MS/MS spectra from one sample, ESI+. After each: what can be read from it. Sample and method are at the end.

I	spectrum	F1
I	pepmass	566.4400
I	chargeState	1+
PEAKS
[101.0597,80%] (C5H9O2+); [111.0441,95%] (C6H7O2+); [121.0650,17%] (C8H9O+); [129.0546,93%] (C6H9O3+); [147.0652,100%] (C6H11O4+); [155.0706,18%] (C8H11O3+); [165.0914,13%] (C10H13O2+); [173.0811,27%] (C8H13O4+)
[183.1018,17%] (C10H15O3+); [226.9516,17%]; [247.1329,23%] (C15H19O3+); [285.2062,17%] (C16H29O4+); [293.1382,74%] (C16H21O5+); [419.2797,21%]
Interpretation: Likely formula C33H56O6 ([M+NH4]+, ion C33H60NO6+). Confidence 0.97. It comes off at 12.3 min.

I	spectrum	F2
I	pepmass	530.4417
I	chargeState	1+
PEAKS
[81.0701,13%] (C6H9+); [83.0857,21%] (C6H11+); [95.0854,21%] (C7H11+); [97.1011,14%] (C7H13+); [101.0598,46%] (C5H9O2+); [111.0440,60%] (C6H7O2+); [111.1169,41%] (C8H15+); [119.0856,15%] (C9H11+)
[121.1013,19%] (C9H13+); [125.0961,13%] (C8H13O+); [129.0546,89%] (C6H9O3+); [143.1068,50%] (C8H15O2+); [145.1222,32%] (C8H17O2+); [147.0652,100%] (C6H11O4+)
Interpretation: Likely formula C30H56O6 ([M+NH4]+, ion C30H60NO6+). Likely class: Fatty Acyls. Confidence 0.97. It comes off at 12.5 min.

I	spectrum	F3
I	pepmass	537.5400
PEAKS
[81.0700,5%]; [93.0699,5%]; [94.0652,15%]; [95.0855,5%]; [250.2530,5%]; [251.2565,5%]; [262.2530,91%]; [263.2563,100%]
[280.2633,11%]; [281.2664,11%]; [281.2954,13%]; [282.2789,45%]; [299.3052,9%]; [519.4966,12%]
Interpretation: No confident match or formula. It comes off at 13.0 min.

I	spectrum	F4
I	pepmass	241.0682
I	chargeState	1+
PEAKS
[83.0494,21%] (C5H7O+ loss of C4H7NaO5); [95.0855,14%] (C7H11+ loss of C2H3NaO6); [101.0598,100%] (C5H9O2+ loss of C4H5NaO4); [107.0857,22%]; [111.0442,38%] (C6H7O2+ loss of C3H7NaO4); [121.1015,18%]; [129.0546,43%] (C6H9O3+ loss of C3H5NaO3); [135.0802,25%]
[163.0754,33%]; [163.1118,12%]; [177.0913,12%]; [181.0473,48%] (C7H10NaO4+ loss of C2H4O2); [181.0852,16%]; [241.0681,45%] (precursor)
Interpretation: Likely formula C9H14O6 ([M+Na]+, ion C9H14NaO6+). Confidence 0.97. It comes off at 13.8 min.

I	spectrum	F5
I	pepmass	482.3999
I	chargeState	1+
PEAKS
[79.0545,10%] (C6H7+); [81.0701,73%] (C6H9+); [93.0700,22%] (C7H9+); [95.0856,32%] (C7H11+); [105.0701,10%] (C8H9+); [107.0856,22%] (C8H11+); [108.0806,11%]; [109.1013,17%] (C8H13+)
[121.1013,18%] (C9H13+); [123.1171,10%] (C9H15+); [138.0916,20%] (C8H12NO+); [149.1325,14%] (C11H17+); [227.2012,13%]; [482.3978,100%] (precursor)
Interpretation: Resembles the [M+H-2H2O]+ spectrum of Protopanaxadiol (CC(C)=CCCC(C)(O)C1CCC2(C)C1C(O)CC1C3(C)CCC(O)C(C)(C)C3CCC12C, m/z 425.3778); the precursor differs by +C2H3NO. (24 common, 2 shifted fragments) That gives C32H52NO2+. The formula is firmer than the structure. It comes off at 13.0 min.

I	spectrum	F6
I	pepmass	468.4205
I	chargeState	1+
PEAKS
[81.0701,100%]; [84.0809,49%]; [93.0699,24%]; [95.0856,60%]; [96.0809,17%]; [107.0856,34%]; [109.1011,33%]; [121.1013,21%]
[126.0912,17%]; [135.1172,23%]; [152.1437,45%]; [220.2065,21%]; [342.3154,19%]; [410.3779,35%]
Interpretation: Not annotated. It comes off at 13.0 min.

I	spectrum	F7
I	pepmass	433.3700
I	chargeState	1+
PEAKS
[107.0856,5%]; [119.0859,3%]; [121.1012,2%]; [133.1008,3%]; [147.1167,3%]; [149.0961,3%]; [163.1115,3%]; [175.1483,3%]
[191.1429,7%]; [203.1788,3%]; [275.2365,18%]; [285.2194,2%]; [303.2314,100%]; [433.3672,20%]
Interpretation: Unassigned. It comes off at 12.6 min.

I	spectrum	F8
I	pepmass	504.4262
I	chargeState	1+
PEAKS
[83.0493,14%] (C5H7O+); [85.1013,7%] (C6H13+); [89.0598,16%]; [101.0598,72%] (C5H9O2+); [107.0703,10%] (C4H11O3+); [111.0441,81%] (C6H7O2+); [129.0546,85%] (C6H9O3+); [147.0652,82%] (C6H11O4+)
[155.0703,34%] (C8H11O3+); [173.0809,57%] (C8H13O4+); [217.1073,100%] (C10H17O5+); [247.2264,10%] (C14H31O3+); [285.2058,44%]; [447.3452,8%]
Interpretation: Likely formula C28H54O6 ([M+NH4]+, ion C28H58NO6+). Confidence 0.99. It comes off at 12.3 min.

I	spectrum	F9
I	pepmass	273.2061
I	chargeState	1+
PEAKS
[83.0493,11%] (C5H7O+ loss of C10H22O3); [97.0649,9%] (C6H9O+ loss of C9H20O3); [101.0598,11%] (C5H9O2+ loss of C10H20O2); [111.0441,73%] (C6H7O2+ loss of C9H22O2); [115.0754,56%] (C6H11O2+ loss of C9H18O2); [129.0547,43%] (C6H9O3+ loss of C9H20O); [143.0704,66%] (C7H11O3+ loss of C8H18O); [147.0653,8%] (C6H11O4+ loss of C9H18)
[161.0810,100%] (C7H13O4+ loss of C8H16)
Interpretation: Likely formula C15H28O4 ([M+H]+, ion C15H29O4+). Confidence 0.99. It comes off at 13.1 min.

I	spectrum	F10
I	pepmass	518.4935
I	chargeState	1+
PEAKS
[79.0545,3%]; [81.0701,5%] (C6H9+); [91.0544,3%]; [93.0701,4%]; [94.0653,10%] (C6H8N+); [95.0857,5%] (C7H11+); [105.0702,3%]; [119.0857,3%]
[121.1014,3%]; [250.2530,6%] (C17H32N+); [256.2640,3%]; [262.2531,100%] (C18H32N+); [280.2635,13%] (C18H34NO+); [518.4973,4%] (precursor)
Interpretation: Likely formula C34H65NO3 ([M+H-H2O]+, ion C34H64NO2+). Confidence 0.95. It comes off at 13.0 min.

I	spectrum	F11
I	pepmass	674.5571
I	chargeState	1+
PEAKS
[81.0700,16%] (C6H9+); [85.1013,12%] (C6H13+); [93.0698,11%] (C7H9+); [95.0855,18%] (C7H11+); [113.0962,18%] (C7H13O+); [121.1013,18%] (C9H13+); [139.1118,18%] (C9H15O+); [147.1170,14%] (C11H15+)
[165.1275,15%] (C11H17O+); [217.1437,16%] (C11H21O4+); [277.2160,84%] (C18H29O2+); [295.2267,74%] (C18H31O3+); [309.2421,100%] (C19H33O3+); [327.2528,18%] (C19H35O4+)
Interpretation: Composition C38H76NO8+; not identified further. Confidence 0.97. It comes off at 12.1 min.

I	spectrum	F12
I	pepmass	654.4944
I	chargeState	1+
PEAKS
[83.0493,7%] (C5H7O+); [89.0598,8%]; [101.0598,31%] (C5H9O2+); [111.0441,30%] (C6H7O2+); [121.0647,8%] (C8H9O+); [129.0547,29%] (C6H9O3+); [147.0653,22%] (C6H11O4+); [155.0704,28%] (C8H11O3+)
[165.0912,7%] (C10H13O2+); [173.0809,33%] (C8H13O4+); [271.1533,10%] (C14H23O5+); [285.2058,100%] (C16H29O4+); [381.1909,7%]; [507.3315,12%]
Interpretation: Likely formula C37H64O8 ([M+NH4]+, ion C37H68NO8+). Confidence 0.98. It comes off at 12.2 min.

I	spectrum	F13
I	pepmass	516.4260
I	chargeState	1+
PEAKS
[81.0701,33%] (C6H9+); [83.0857,37%] (C6H11+); [95.0855,38%] (C7H11+); [97.1013,40%] (C7H13+); [109.1012,43%] (C8H13+); [111.1169,25%] (C8H15+); [129.0910,41%] (C7H13O2+); [147.0653,22%] (C6H11O4+)
[173.1173,22%] (C9H17O3+); [245.2263,44%] (C18H29+); [263.2368,64%] (C18H31O+); [281.2473,43%] (C18H33O2+); [299.2576,100%] (C18H35O3+); [313.2735,33%] (C19H37O3+)
Interpretation: Likely formula C29H54O6 ([M+NH4]+, ion C29H58NO6+). Confidence 0.96. It comes off at 12.4 min.

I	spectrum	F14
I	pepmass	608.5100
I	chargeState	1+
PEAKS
[85.1014,11%] (C6H13+); [87.0443,15%] (C4H7O2+); [89.0598,41%]; [103.0390,100%] (C4H7O3+); [103.0753,18%] (C5H11O2+); [131.0704,7%] (C6H11O3+); [133.0860,22%]; [147.0656,10%] (C6H11O4+)
[147.1015,10%] (C7H15O3+); [177.1123,9%]; [271.2630,5%] (C17H35O2+); [297.1550,10%] (C12H25O8+); [447.3475,6%]; [608.5062,9%] (precursor)
Interpretation: Likely formula C33H66O8 ([M+NH4]+, ion C33H70NO8+). Confidence 0.99. It comes off at 12.9 min.

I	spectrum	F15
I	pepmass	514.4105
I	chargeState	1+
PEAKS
[81.0701,57%] (C6H9+); [93.0699,32%] (C7H9+); [95.0857,43%] (C7H11+); [101.0597,70%] (C5H9O2+); [107.0853,34%] (C8H11+); [109.1008,35%] (C8H13+); [111.0441,93%] (C6H7O2+); [127.0752,63%] (C7H11O2+)
[129.0547,100%] (C6H9O3+); [147.0652,95%] (C6H11O4+); [165.1637,47%] (C12H21+); [189.1642,80%] (C14H21+); [207.1748,58%] (C14H23O+); [225.1853,58%] (C14H25O2+)
Interpretation: Ion formula probably C29H56NO6+. Confidence 0.77. It comes off at 12.1 min.

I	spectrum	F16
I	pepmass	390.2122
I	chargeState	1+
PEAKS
[83.0491,6%] (C5H7O+); [85.0285,2%]; [101.0597,15%] (C5H9O2+); [111.0440,43%] (C6H7O2+); [129.0545,21%] (C6H9O3+); [147.0652,3%]; [169.0860,15%] (C9H13O3+); [187.0965,86%] (C9H15O4+)
[227.1276,12%] (C12H19O4+ loss of C6H13NO4); [245.1388,8%] (C12H21O5+ loss of C6H11NO3); [373.1861,100%] (C18H29O8+ loss of NH3)
Interpretation: Composition C18H32NO8+; not identified further. Likely class: Carboxylic acids and derivatives. Confidence 1.00. It comes off at 13.3 min.

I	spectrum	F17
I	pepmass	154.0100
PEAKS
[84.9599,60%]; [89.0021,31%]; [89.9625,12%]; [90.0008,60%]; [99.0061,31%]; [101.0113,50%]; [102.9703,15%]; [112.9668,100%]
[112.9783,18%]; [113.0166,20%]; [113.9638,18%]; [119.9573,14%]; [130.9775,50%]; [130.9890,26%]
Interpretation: Unknown. It comes off at 13.2 min.

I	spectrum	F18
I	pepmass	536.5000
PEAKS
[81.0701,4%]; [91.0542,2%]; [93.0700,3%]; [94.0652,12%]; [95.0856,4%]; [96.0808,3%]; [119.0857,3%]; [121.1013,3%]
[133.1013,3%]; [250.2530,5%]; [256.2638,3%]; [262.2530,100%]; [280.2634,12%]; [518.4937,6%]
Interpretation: Unassigned. It comes off at 13.0 min.

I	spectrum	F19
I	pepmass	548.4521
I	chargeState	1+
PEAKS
[83.0493,7%] (C5H7O+); [85.1013,5%] (C6H13+); [89.0598,9%]; [101.0598,43%] (C5H9O2+); [111.0441,47%] (C6H7O2+); [129.0546,51%] (C6H9O3+); [147.0652,39%] (C6H11O4+); [151.0965,12%] (C6H15O4+)
[155.0703,57%] (C8H11O3+); [173.0809,60%] (C8H13O4+); [217.1073,6%] (C10H17O5+); [261.1332,100%] (C12H21O6+); [285.2058,80%] (C16H29O4+); [391.2696,5%] (C20H39O7+ loss of C10H23N)
Interpretation: Likely formula C30H58O7 ([M+NH4]+, ion C30H62NO7+). Likely class: Fatty Acyls. Confidence 0.99. It comes off at 12.2 min.

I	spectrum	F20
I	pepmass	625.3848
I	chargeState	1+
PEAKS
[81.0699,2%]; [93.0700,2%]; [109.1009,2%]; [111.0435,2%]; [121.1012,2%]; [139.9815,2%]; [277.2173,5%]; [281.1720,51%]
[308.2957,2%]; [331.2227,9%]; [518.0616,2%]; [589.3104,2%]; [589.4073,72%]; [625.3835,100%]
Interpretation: No annotation. It comes off at 12.1 min.

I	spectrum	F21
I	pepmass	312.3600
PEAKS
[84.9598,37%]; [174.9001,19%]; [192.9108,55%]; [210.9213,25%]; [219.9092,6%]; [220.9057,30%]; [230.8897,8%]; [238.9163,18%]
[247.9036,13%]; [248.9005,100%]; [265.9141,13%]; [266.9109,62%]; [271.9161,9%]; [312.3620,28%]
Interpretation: No confident match or formula. It comes off at 13.1 min.

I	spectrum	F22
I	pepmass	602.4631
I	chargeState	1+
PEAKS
[83.0492,5%] (C5H7O+); [101.0598,31%] (C5H9O2+); [111.0441,39%] (C6H7O2+); [129.0546,43%] (C6H9O3+); [147.0652,38%] (C6H11O4+); [171.1382,5%] (C10H19O2+); [197.1173,6%] (C11H17O3+); [215.1281,43%] (C11H19O4+)
[327.2529,100%] (C19H35O4+); [343.1747,3%]
Interpretation: Likely formula C33H60O8 ([M+NH4]+, ion C33H64NO8+). Confidence 0.94. It comes off at 12.2 min.
Possible structures for C33H60O8 [M+NH4]+ (probability): CCCCC(CC)COC(=O)CCCCC(=O)OCC(C)(C)COC(=O)CCCCC(=O)OCC(CC)CCCC (in silico) (0.11) | not listed (0.89)

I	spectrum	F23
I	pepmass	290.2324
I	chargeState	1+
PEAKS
[83.0493,4%] (C5H7O+); [97.0649,5%] (C6H9O+ loss of C9H23NO3); [101.0598,4%] (C5H9O2+ loss of C10H23NO2); [111.0442,45%] (C6H7O2+ loss of C9H25NO2); [115.0754,29%] (C6H11O2+ loss of C9H21NO2); [129.0547,23%] (C6H9O3+ loss of C9H23NO); [143.0704,57%] (C7H11O3+ loss of C8H21NO); [147.0653,7%] (C6H11O4+ loss of C9H21N)
[161.0810,100%] (C7H13O4+ loss of C8H19N); [248.9007,2%]
Interpretation: Likely formula C15H28O4 ([M+NH4]+, ion C15H32NO4+). Confidence 0.96. It comes off at 13.5 min.

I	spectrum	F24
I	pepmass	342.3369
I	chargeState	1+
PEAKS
[118.0863,88%] (C5H12NO2+); [170.1541,4%] (C10H20NO+ loss of C11H24O); [342.3372,100%] (precursor)
Interpretation: Composition C21H44NO2+; not identified further. Confidence 0.99. It comes off at 12.4 min.

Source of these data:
Source given for the study: environmental samples
Instrument: Q Exactive
Extract: solid-phase extraction (PPL)
Material: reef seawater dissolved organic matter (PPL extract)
Setting: coral reef, Moorea
Study: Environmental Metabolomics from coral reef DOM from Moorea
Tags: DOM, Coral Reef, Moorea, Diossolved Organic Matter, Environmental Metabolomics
